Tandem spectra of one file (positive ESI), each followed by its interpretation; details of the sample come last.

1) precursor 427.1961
LARGE [over 33%]: 265.1433 [C15H21O4+ (loss of C6H10O5)], 247.1328 [C15H19O3+ (loss of C6H12O6)], 203.1064 [C13H15O2+]
MEDIUM [8 to 33%]: 175.0754 [C11H11O2+], 85.0286 [C4H5O2+], 135.0803 [C9H11O+], 140.0684, 229.1226 [C15H17O2+ (loss of C6H14O7)], 175.1118 [C12H15O+], 266.1478, 187.1115 [C13H15O+], 217.1217 [C14H17O2+], 201.1275 [C14H17O+], 165.0910 [C10H13O2+], 161.0960 [C11H13O+], 139.0393 [C7H7O3+], 343.9987, 119.0856 [C9H11+], 159.1168 [C12H15+], 227.1263 [C12H19O4+], 173.0961 [C12H13O+], 111.0441 [C6H7O2+], 159.0805 [C11H11O+], 157.1014 [C12H13+], 147.0806 [C10H11O+], 173.1325 [C13H17+], 93.0698 [C7H9+], 69.0338 [C4H5O+], 97.0283 [C5H5O2+], 121.0649 [C8H9O+], 211.1115 [C15H15O+], 246.9926
SMALL [up to 8%]: 113.0600 [C6H9O2+], 189.0907 [C12H13O2+], 248.1361, 199.1117 [C14H15O+]
-> The ion is C21H31O9+. Confidence 1.00. RT = 1.5 min

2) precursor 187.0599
LARGE [over 33%]: 155.0340 [C7H7O4+ (loss of CH4O)], 127.0390 [C6H7O3+ (loss of C2H4O2)], 151.0755
MEDIUM [8 to 33%]: 129.0910, 109.0648 [C7H9O+ (loss of CH2O4)], 141.0547 [C7H9O3+ (loss of CH2O2)], 169.0860, 111.0441 [C6H7O2+ (loss of C2H4O3)], 123.0805, 156.0372
SMALL [up to 8%]: 109.0284 [C6H5O2+ (loss of C2H6O3)], 81.0700 [C6H9+ (loss of C2H2O5)], 187.0602 [C8H11O5+ precursor], 152.0788, 128.0424, 169.0498, 74.0239, 170.0893, 107.0855, 112.0155, 141.0909, 68.9974, 95.0855, 110.0682, 99.0805, 140.0792, 81.0336, 142.0582, 71.0495, 124.0837, 115.1117, 111.0803, 99.0442, 79.0545, 112.0477, 85.0650
-> C8H11O5+; most likely C8H10O5 as [M+H]+. No structure assigned. Confidence 0.96. RT = 1.5 min.
Ranked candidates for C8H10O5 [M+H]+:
- methyl 2-(3-methoxy-5-oxo-2H-furan-2-yl)acetate, COC(=O)CC1OC(=O)C=C1OC 0.15
- methyl 4-methoxy-2-methyl-5-oxo-2H-furan-3-carboxylate, COC(=O)C1=C(OC)C(=O)OC1C 0.03
- none of these 0.82

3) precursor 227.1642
LARGE [over 33%]: 125.0961, 109.1013 [C8H13+ (loss of C5H10O3)], 151.1119 [C10H15O+ (loss of C3H8O2)], 123.0804, 99.0441 [C5H7O2+ (loss of C8H16O)], 125.0598 [C7H9O2+ (loss of C6H14O)], 209.1533 [C13H21O2+ (loss of H2O)]
MEDIUM [8 to 33%]: 71.0495 [C4H7O+ (loss of C9H16O2)], 107.0856 [C8H11+ (loss of C5H12O3)], 109.0648 [C7H9O+ (loss of C6H14O2)], 69.0338 [C4H5O+ (loss of C9H18O2)], 111.0441 [C6H7O2+ (loss of C7H16O)], 127.1117 [C8H15O+ (loss of C5H8O2)], 149.0963 [C10H13O+ (loss of C3H10O2)], 99.0804 [C6H11O+ (loss of C7H12O2)], 93.0699 [C7H9+ (loss of C6H14O3)], 167.0706, 85.0650 [C5H9O+ (loss of C8H14O2)], 153.0548, 81.0700 [C6H9+ (loss of C7H14O3)], 95.0491 [C6H7O+ (loss of C7H16O2)], 127.0755 [C7H11O2+ (loss of C6H12O)], 121.1013 [C9H13+ (loss of C4H10O3)], 133.1013 [C10H13+ (loss of C3H10O3)], 135.0804, 95.0855 [C7H11+ (loss of C6H12O3)], 151.0756, 97.0648 [C6H9O+ (loss of C7H14O2)], 147.0806 [C10H11O+ (loss of C3H12O2)], 191.1426 [C13H19O+ (loss of 2 H2O)], 173.1322 [C13H17+ (loss of 3 H2O)], 167.1069 [C10H15O2+ (loss of C3H8O)], 153.0910 [C9H13O2+ (loss of C4H10O)], 149.1328 [C11H17+ (loss of C2H6O3)], 126.0996, 111.0805 [C7H11O+ (loss of C6H12O2)]
-> C13H23O3+; most likely C13H22O3 as [M+H]+. No structure assigned. Confidence 0.99. RT = 1.5 min

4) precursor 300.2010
LARGE [over 33%]: 89.0598 [C4H9O2+], 133.0860 [C6H13O3+ (loss of C6H17NO4)], 283.1747 [C12H27O7+ (loss of NH3)]
MEDIUM [8 to 33%]: 177.1122
SMALL [up to 8%]: 284.1782, 90.0630, 134.0893, 195.1229, 239.1491, 87.0441, 107.0703, 281.1352, 183.1132, 178.1155, 251.1252
-> Best structure, with high confidence: Hexaethylene glycol, OCCOCCOCCOCCOCCOCCO (C12H26O7, [M+NH4]+). Class: Organooxygen compounds. Confidence 0.94. RT = 1.5 min.
Ranked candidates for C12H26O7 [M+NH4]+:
- Hexaethylene glycol, OCCOCCOCCOCCOCCOCCO 0.94
- none of these 0.06

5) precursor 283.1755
LARGE [over 33%]: 89.0598 [C4H9O2+ (loss of C8H18O5)], 133.0860 [C6H13O3+ (loss of C6H14O4)]
SMALL [up to 8%]: 177.1123 [C8H17O4+ (loss of C4H10O3)], 265.1401, 90.0631, 283.1730 [C12H27O7+ precursor], 259.0482, 134.0893, 241.0388, 107.0706, 195.1228 [C8H19O5+ (loss of C4H8O2)], 239.1485 [C10H23O6+ (loss of C2H4O)], 87.0442 [C4H7O2+ (loss of C8H20O5)], 99.0441
-> [M+H]+, C12H26O7, C(CO)OCCOCCOCCOCCOCCO, Hexaethylene glycol [level 2]. Compound class: Organooxygen compounds. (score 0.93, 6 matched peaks) Co-elutes with scan 4, which gives this ion as a fragment: possibly formed in the source. RT = 1.5 min

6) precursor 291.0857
LARGE [over 33%]: 139.0391 [C7H7O3+ (loss of C8H8O3)], 123.0441 [C7H7O2+ (loss of C8H8O4)]
MEDIUM [8 to 33%]: 147.0442 [C9H7O2+ (loss of C6H8O4)], 165.0548 [C9H9O3+ (loss of C6H6O3)], 207.0653 [C11H11O4+ (loss of C4H4O2)], 140.0424
SMALL [up to 8%]: 161.0598 [C10H9O2+ (loss of C5H6O4)], 291.0865 [C15H15O6+ precursor], 124.0476, 151.0390 [C8H7O3+ (loss of C7H8O3)], 239.1282, 95.0492 [C6H7O+ (loss of C9H8O5)], 179.0702 [C10H11O3+ (loss of C5H4O3)], 209.1176, 119.0492 [C8H7O+ (loss of C7H8O5)], 99.0441, 163.0394 [C9H7O3+ (loss of C6H8O3)], 237.1124, 148.0471, 273.0752, 169.0499 [C8H9O4+ (loss of C7H6O2)], 125.0600, 151.0752, 255.1226, 153.0909, 221.1177, 109.0649, 166.0584, 181.0498 [C9H9O4+ (loss of C6H6O2)], 83.0494, 193.1229, 195.1018, 127.0755, 137.0596, 127.0391 [C6H7O3+ (loss of C9H8O3)], 208.0692
-> C15H14O6, seen as [M+H]+. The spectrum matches epicatechin, Oc1cc(O)c2c(c1)OC(c1ccc(O)c(O)c1)C(O)C2 (MSI level 2). Alternative with the same formula: 3`,4,4`,5,7-Pentahydroxyflavan (Oc1cc(O)c2c(c1)OC(c1ccc(O)c(O)c1)CC2O). Compound class: Flavonoids. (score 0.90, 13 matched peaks). RT = 1.5 min

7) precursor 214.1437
LARGE [over 33%]: 135.0805 [C9H11O+ (loss of C2H9NO2)], 153.0911 [C9H13O2+ (loss of C2H7NO)], 95.0856 [C7H11+ (loss of C4H9NO3)], 127.1118 [C8H15O+ (loss of C3H5NO2)], 81.0701 [C6H9+ (loss of C5H11NO3)], 93.0699 [C7H9+ (loss of C4H11NO3)], 109.0649 [C7H9O+ (loss of C4H11NO2)], 155.1068 [C9H15O2+ (loss of C2H5NO)], 95.0491 [C6H7O+ (loss of C5H13NO2)], 167.1067 [C10H15O2+ (loss of CH5NO)], 107.0856 [C8H11+ (loss of C3H9NO3)], 125.0962, 85.0649 [C5H9O+ (loss of C6H11NO2)], 71.0494 [C4H7O+ (loss of C7H13NO2)], 197.1174 [C11H17O3+ (loss of NH3)]
MEDIUM [8 to 33%]: 195.1016, 149.0963 [C10H13O+ (loss of CH7NO2)], 101.0234 [C4H5O3+ (loss of C7H15N)], 129.0546 [C6H9O3+ (loss of C5H11N)], 85.0285 [C4H5O2+ (loss of C7H15NO)], 179.1067 [C11H15O2+ (loss of H2O + NH3)], 111.0805 [C7H11O+ (loss of C4H9NO2)], 137.0962 [C9H13O+ (loss of C2H7NO2)], 177.0912, 155.0704 [C8H11O3+ (loss of C3H9N)], 99.0441 [C5H7O2+ (loss of C6H13NO)], 136.0839, 83.0494 [C5H7O+ (loss of C6H13NO2)], 151.1120 [C10H15O+ (loss of CH5NO2)], 111.0441 [C6H7O2+ (loss of C5H13NO)], 154.0945, 131.0855 [C10H11+ (loss of CH9NO3)], 133.1012 [C10H13+ (loss of CH7NO3)], 123.0805, 137.0599 [C8H9O2+ (loss of C3H11NO)], 67.0546 [C5H7+ (loss of C6H13NO3)]
-> C11H20NO3+; most likely C11H16O3 as [M+NH4]+. No structure assigned. Confidence 0.96. RT = 1.5 min

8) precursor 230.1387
LARGE [over 33%]: 135.0805 [C9H11O+ (loss of C2H9NO3)], 195.1016 [C11H15O3+ (loss of H2O + NH3)], 95.0856 [C7H11+ (loss of C4H9NO4)], 111.0441 [C6H7O2+ (loss of C5H13NO2)], 155.0704 [C8H11O3+ (loss of C3H9NO)], 153.0910 [C9H13O2+ (loss of C2H7NO2)], 213.1121 [C11H17O4+ (loss of NH3)], 85.0649 [C5H9O+ (loss of C6H11NO3)], 129.0547 [C6H9O3+ (loss of C5H11NO)], 95.0492 [C6H7O+ (loss of C5H13NO3)]
MEDIUM [8 to 33%]: 93.0699 [C7H9+ (loss of C4H11NO4)], 211.0968, 177.0910 [C11H13O2+ (loss of 2 H2O + NH3)], 171.0652 [C8H11O4+ (loss of C3H9N)], 167.1068 [C10H15O2+ (loss of CH5NO2)], 149.0962 [C10H13O+ (loss of CH7NO3)], 107.0855 [C8H11+ (loss of C3H9NO4)], 125.0598 [C7H9O2+ (loss of C4H11NO2)], 109.0649 [C7H9O+ (loss of C4H11NO3)], 83.0493 [C5H7O+ (loss of C6H13NO3)], 147.0805 [C10H11O+ (loss of CH9NO3)], 153.0549 [C8H9O3+ (loss of C3H11NO)], 151.0757 [C9H11O2+ (loss of C2H9NO2)], 81.0700 [C6H9+ (loss of C5H11NO4)], 101.0235 [C4H5O3+ (loss of C7H15NO)], 101.0598 [C5H9O2+ (loss of C6H11NO2)], 193.0859, 125.0964, 111.0804 [C7H11O+ (loss of C4H9NO3)], 165.0911 [C10H13O2+ (loss of CH7NO2)], 123.0804, 119.0856 [C9H11+ (loss of C2H9NO4)], 99.0441 [C5H7O2+ (loss of C6H13NO2)], 196.1049, 109.0286 [C6H5O2+ (loss of C5H15NO2)], 113.0597 [C6H9O2+ (loss of C5H11NO2)]
-> The ion is C11H20NO4+. Confidence 1.00. RT = 1.5 min

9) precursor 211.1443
LARGE [over 33%]: 211.1443 [C11H19N2O2+ precursor], 193.1338 [C11H17N2O+ (loss of H2O)], 149.0599
MEDIUM [8 to 33%]: 105.0335 [C7H5O+ (loss of C4H14N2O)], 194.1371, 123.0805, 165.1388 [C10H17N2+ (loss of CH2O2)], 147.0805 [C10H11O+ (loss of CH8N2O)]
SMALL [up to 8%]: 119.0856 [C9H11+ (loss of C2H8N2O2)], 165.0912 [C10H13O2+ (loss of CH6N2)], 193.0863, 150.0634, 99.0441 [C5H7O2+ (loss of C6H12N2)], 175.0755, 95.0856 [C7H11+ (loss of C4H8N2O2)], 151.0754 [C9H11O2+ (loss of C2H8N2)], 109.0648, 95.0492, 153.0912, 81.0701, 105.0700, 93.0699, 133.1013, 123.0441, 169.0496, 121.0651, 125.0600, 71.0495, 107.0854, 106.0367, 135.0806, 129.0910, 133.0648, 81.0449, 111.0806, 167.0705
-> C11H19N2O2+; most likely C11H18N2O2 as [M+H]+. No structure assigned. Confidence 0.91. RT = 1.6 min.
Ranked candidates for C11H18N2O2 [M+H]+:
- 8-(1H-imidazol-5-yl)octanoic acid, O=C(O)CCCCCCCc1cnc[nH]1 0.38
- none of these 0.62

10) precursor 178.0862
LARGE [over 33%]: 178.0863 [C10H12NO2+ precursor], 160.0758 [C10H10NO+ (loss of H2O)], 147.0441 [C9H7O2+ (loss of CH5N)]
MEDIUM [8 to 33%]: 119.0493 [C8H7O+ (loss of C2H5NO)], 133.1012, 150.0549 [C8H8NO2+ (loss of C2H4)], 119.0856 [C9H11+ (loss of CHNO2)], 105.0700 [C8H9+ (loss of C2H3NO2)], 132.0809 [C9H10N+ (loss of CH2O2)], 161.0792, 161.0961, 134.0965 [C9H12N+ (loss of CO2)], 91.0543 [C7H7+ (loss of C3H5NO2)]
SMALL [up to 8%]: 151.0756 [C9H11O2+ (loss of HCN)], 137.0961, 161.0599 [C10H9O2+ (loss of NH3)], 95.0492 [C6H7O+ (loss of C4H5NO)], 151.1118, 109.0648 [C7H9O+ (loss of C3H3NO)], 121.0650 [C8H9O+ (loss of C2H3NO)], 135.0806 [C9H11O+ (loss of HNCO)], 93.0699 [C7H9+ (loss of C3H3NO2)], 107.0856 [C8H11+ (loss of C2HNO2)], 58.0656 [C3H8N+ (loss of C7H4O2)], 133.0652 [C9H9O+ (loss of CH3NO)], 67.0546 [C5H7+ (loss of C5H5NO2)], 56.9652, 137.0605 [C8H9O2+ (loss of C2H3N)], 123.0448 [C7H7O2+ (loss of C3H5N)], 131.0855, 79.0545 [C6H7+ (loss of C4H5NO2)], 148.1118, 107.0490, 117.0576, 81.0700, 149.0962
-> C10H12NO2+; most likely C10H11NO2 as [M+H]+. No structure assigned. Confidence 0.87. RT = 1.6 min

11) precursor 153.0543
LARGE [over 33%]: 95.0492 [C6H7O+ (loss of C2H2O2)], 93.0699, 107.0855
MEDIUM [8 to 33%]: 135.0805, 111.0805, 125.0598 [C7H9O2+ (loss of CO)], 79.0545 [C6H7+ (loss of C2H2O3)], 81.0701 [C6H9+ (loss of C2O3)], 153.0547 [C8H9O3+ precursor], 111.0442 [C6H7O2+ (loss of C2H2O)], 125.0962, 91.0543 [C7H7+ (loss of CH2O3)], 109.0648 [C7H9O+ (loss of CO2)]
SMALL [up to 8%]: 139.0390 [C7H7O3+ (loss of CH2)], 110.0965, 71.0495 [C4H7O+ (loss of C4H2O2)], 96.0525, 135.1169, 135.0443 [C8H7O2+ (loss of H2O)], 67.0546 [C5H7+ (loss of C3H2O3)], 110.0364, 55.0547 [C4H7+ (loss of C4H2O3)], 94.0732, 108.0889, 117.0698, 56.9652, 69.0703 [C5H9+ (loss of C3O3)], 109.1013, 83.0493 [C5H7O+ (loss of C3H2O2)], 136.0393, 55.0183 [C3H3O+ (loss of C5H6O2)], 83.0856, 69.0338, 61.0401, 107.0491, 97.0645
-> The ion is C8H9O3+. Possibly formed in the source. Confidence 1.00. RT = 1.6 min

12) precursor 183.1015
LARGE [over 33%]: 123.0805, 165.0911 [C10H13O2+ (loss of H2O)], 125.0598 [C7H9O2+ (loss of C3H6O)], 137.0962 [C9H13O+ (loss of CH2O2)], 99.0441 [C5H7O2+ (loss of C5H8O)], 97.0648 [C6H9O+ (loss of C4H6O2)], 95.0855 [C7H11+ (loss of C3H4O3)], 183.1016 [C10H15O3+ precursor], 93.0699 [C7H9+ (loss of C3H6O3)], 119.0856 [C9H11+ (loss of CH2O2 + H2O)], 147.0805 [C10H11O+ (loss of 2 H2O)]
MEDIUM [8 to 33%]: 81.0701 [C6H9+ (loss of C4H6O3)], 95.0492 [C6H7O+ (loss of C4H8O2)], 71.0495 [C4H7O+ (loss of C6H8O2)], 155.1067 [C9H15O2+ (loss of CO)], 109.1012 [C8H13+ (loss of C2H2O3)], 113.9637, 161.0123, 123.0442 [C7H7O2+ (loss of C3H8O)], 136.0756, 105.0699 [C8H9+ (loss of C2H6O3)], 124.0837, 111.0805 [C7H11O+ (loss of C3H4O2)], 67.0546 [C5H7+ (loss of C5H8O3)], 127.0754 [C7H11O2+ (loss of C3H4O)], 109.0648 [C7H9O+ (loss of C3H6O2)], 166.0951, 99.0806 [C6H11O+ (loss of C4H4O2)], 141.0910 [C8H13O2+ (loss of C2H2O)], 79.0543 [C6H7+ (loss of C4H8O3)], 85.0648 [C5H9O+ (loss of C5H6O2)]
SMALL [up to 8%]: 85.0286 [C4H5O2+ (loss of C6H10O)], 69.0702 [C5H9+ (loss of C5H6O3)], 91.0542 [C7H7+ (loss of C3H8O3)], 137.0600 [C8H9O2+ (loss of C2H6O)], 131.9745
-> The ion is C10H15O3+. Confidence 1.00. RT = 1.6 min

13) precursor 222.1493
LARGE [over 33%]: 222.1490 [C13H20NO2+ precursor], 136.1121, 83.0856 [C6H11+ (loss of C7H9NO2)], 87.0441 [C4H7O2+ (loss of C9H13N)]
MEDIUM [8 to 33%]: 111.0805 [C7H11O+ (loss of C6H9NO)], 129.0910 [C7H13O2+ (loss of C6H7N)], 165.0911 [C10H13O2+ (loss of C3H7N)], 123.0804, 99.0440 [C5H7O2+ (loss of C8H13N)], 95.0491 [C6H7O+ (loss of C7H13NO)], 203.1274, 55.0547 [C4H7+ (loss of C9H13NO2)], 205.1219 [C13H17O2+ (loss of NH3)], 93.0699 [C7H9+ (loss of C6H11NO2)], 163.1119 [C11H15O+ (loss of C2H5NO)], 109.0647 [C7H9O+ (loss of C6H11NO)], 69.0702 [C5H9+ (loss of C8H11NO2)], 151.0755 [C9H11O2+ (loss of C4H9N)]
SMALL [up to 8%]: 135.0804 [C9H11O+ (loss of C4H9NO)], 163.0754 [C10H11O2+ (loss of C3H9N)], 107.0855 [C8H11+ (loss of C5H9NO2)], 137.0962 [C9H13O+ (loss of C4H7NO)], 145.1013 [C11H13+ (loss of C2H7NO2)], 119.0855 [C9H11+ (loss of C4H9NO2)], 205.0857, 181.0862, 137.1158, 137.0599 [C8H9O2+ (loss of C5H11N)], 81.0701 [C6H9+ (loss of C7H11NO2)], 177.0899 [C11H13O2+ (loss of C2H7N)], 105.0699 [C8H9+ (loss of C5H11NO2)], 161.0961 [C11H13O+ (loss of C2H7NO)], 204.1383 [C13H18NO+ (loss of H2O)], 71.0495 [C4H7O+ (loss of C9H13NO)], 147.0805 [C10H11O+ (loss of C3H9NO)], 149.0961 [C10H13O+ (loss of C3H7NO)]
-> Best ion formula, uncertain: C13H20NO2+. Confidence 0.65. RT = 1.6 min

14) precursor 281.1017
LARGE [over 33%]: 81.0337 [C5H5O+], 263.0912 [C14H15O5+ (loss of H2O)], 221.0810 [C12H13O4+ (loss of C2H4O2)]
MEDIUM [8 to 33%]: 281.1011 [C14H17O6+ precursor], 235.0963 [C13H15O4+ (loss of CH2O2)], 185.0809 [C9H13O4+ (loss of C5H4O2)], 204.0783 [C12H12O3+•], 191.0703 [C11H11O3+ (loss of C3H6O3)], 223.0957 [C12H15O4+ (loss of C2H2O2)], 209.0809 [C11H13O4+ (loss of C3H4O2)], 220.0731 [C12H12O4+•], 264.0947, 219.0653 [C12H11O4+ (loss of C2H6O2)], 234.0886 [C13H14O4+•], 192.0778 [C11H12O3+•], 181.0860 [C10H13O3+ (loss of C4H4O3)], 55.0183 [C3H3O+], 223.0551, 153.0547 [C8H9O3+ (loss of C6H8O3)], 206.0573, 251.0910 [C13H15O5+ (loss of CH2O)], 222.0845, 178.0626, 195.1017 [C11H15O3+ (loss of C3H2O3)], 197.0805 [C10H13O4+ (loss of C4H4O2)], 176.0833, 250.0835
SMALL [up to 8%]: 97.0285 [C5H5O2+ (loss of C9H12O4)], 207.1017 [C12H15O3+ (loss of C2H2O3)], 167.0693 [C9H11O3+ (loss of C5H6O3)], 205.0501 [C11H9O4+ (loss of C3H8O2)], 241.0159, 248.0677, 208.0734, 189.0546 [C11H9O3+ (loss of C3H8O3)], 184.0732
-> The ion is C14H17O6+. Confidence 0.99. RT = 1.6 min

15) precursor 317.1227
LARGE [over 33%]: 194.0574 [C10H10O4+•], 209.0809 [C11H13O4+ (loss of C3H8O4)], 197.0808 [C10H13O4+ (loss of C4H8O4)], 263.0912 [C14H15O5+ (loss of 3 H2O)]
MEDIUM [8 to 33%]: 182.0574 [C9H10O4+•], 167.0704 [C9H11O3+ (loss of C5H10O5)], 185.0809 [C9H13O4+ (loss of C5H8O4)], 281.1017 [C14H17O6+ (loss of 2 H2O)], 178.0625 [C10H10O3+•], 227.0914 [C11H15O5+ (loss of C3H6O3)], 81.0336 [C5H5O+], 251.0912 [C13H15O5+ (loss of CH6O3)], 195.0623, 235.0965 [C13H15O4+ (loss of CH6O4)], 221.0809 [C12H13O4+ (loss of C2H8O4)], 102.0914, 170.0575 [C8H10O4+•], 181.0860 [C10H13O3+ (loss of C4H8O5)], 210.0843, 153.0547 [C8H9O3+ (loss of C6H12O5)], 220.0731, 198.0842
SMALL [up to 8%]: 219.1017 [C13H15O3+ (loss of CH6O5)], 97.0284 [C5H5O2+], 192.0781, 223.0964 [C12H15O4+ (loss of C2H6O4)], 69.0338 [C4H5O+], 264.0947, 61.0288 [C2H5O2+], 149.0597 [C9H9O2+ (loss of C5H12O6)], 87.0441 [C4H7O2+], 91.0390 [C3H7O3+], 115.0390 [C5H7O3+], 166.0625, 150.0632, 208.0729
-> C14H21O8+; most likely C14H20O8 as [M+H]+. No structure assigned. Confidence 0.96. RT = 1.6 min

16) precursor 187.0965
LARGE [over 33%]: 123.0805, 151.0755 [C9H11O2+ (loss of 2 H2O)]
MEDIUM [8 to 33%]: 95.0856 [C7H11+ (loss of C2H4O4)], 169.0860 [C9H13O3+ (loss of H2O)], 81.0700 [C6H9+ (loss of C3H6O4)], 105.0699 [C8H9+ (loss of CH6O4)], 141.0910 [C8H13O2+ (loss of CH2O2)], 79.0544 [C6H7+ (loss of C3H8O4)], 124.0838
SMALL [up to 8%]: 187.0965 [C9H15O4+ precursor], 152.0788, 97.0648, 125.0597, 133.0648, 96.0889, 170.0893, 67.0545
-> The ion is C9H15O4+. Confidence 1.00. RT = 1.7 min

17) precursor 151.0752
LARGE [over 33%]: 123.0804
MEDIUM [8 to 33%]: 105.0699 [C8H9+ (loss of CH2O2)], 95.0855 [C7H11+ (loss of C2O2)], 124.0838, 151.0754 [C9H11O2+ precursor]
SMALL [up to 8%]: 81.0700 [C6H9+ (loss of C3H2O2)], 79.0544, 67.0546, 133.0647, 93.0699, 109.0649, 95.0492, 106.0732, 107.0855, 96.0889
-> The ion is C9H11O2+. Confidence 1.00. RT = 1.7 min

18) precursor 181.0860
LARGE [over 33%]: 181.0859 [C10H13O3+ precursor], 135.0804 [C9H11O+ (loss of CH2O2)], 163.0754 [C10H11O2+ (loss of H2O)], 99.0441 [C5H7O2+ (loss of C5H6O)], 95.0491 [C6H7O+ (loss of C4H6O2)]
MEDIUM [8 to 33%]: 93.0699 [C7H9+ (loss of C3H4O3)], 153.0911 [C9H13O2+ (loss of CO)], 121.0648 [C8H9O+ (loss of C2H4O2)], 111.0804 [C7H11O+ (loss of C3H2O2)], 107.0855 [C8H11+ (loss of C2H2O3)], 117.0699 [C9H9+ (loss of CH2O2 + H2O)], 71.0494 [C4H7O+ (loss of C6H6O2)], 139.0753 [C8H11O2+ (loss of C2H2O)], 83.0493 [C5H7O+ (loss of C5H6O2)], 123.0804, 97.0648 [C6H9O+ (loss of C4H4O2)]
SMALL [up to 8%]: 136.0755, 136.0841, 164.0790, 79.0544 [C6H7+ (loss of C4H6O3)], 107.0491 [C7H7O+ (loss of C3H6O2)], 109.0649 [C7H9O+ (loss of C3H4O2)], 123.0441 [C7H7O2+ (loss of C3H6O)], 83.0856 [C6H11+ (loss of C4H2O3)], 91.0542 [C7H7+ (loss of C3H6O3)], 145.0648 [C10H9O+ (loss of 2 H2O)], 121.1012, 55.0183 [C3H3O+ (loss of C7H10O2)], 100.0473, 164.0691, 96.0525, 59.0496, 109.1012, 105.0699, 67.0546, 69.0338
-> The ion is C10H13O3+. Confidence 1.00. RT = 1.7 min

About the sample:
Sample origin: Homo sapiens
Instrument: Q Exactive
Extract: ethanol-water (9:1)
Time: day 7
Material: oral cavity swab
Method: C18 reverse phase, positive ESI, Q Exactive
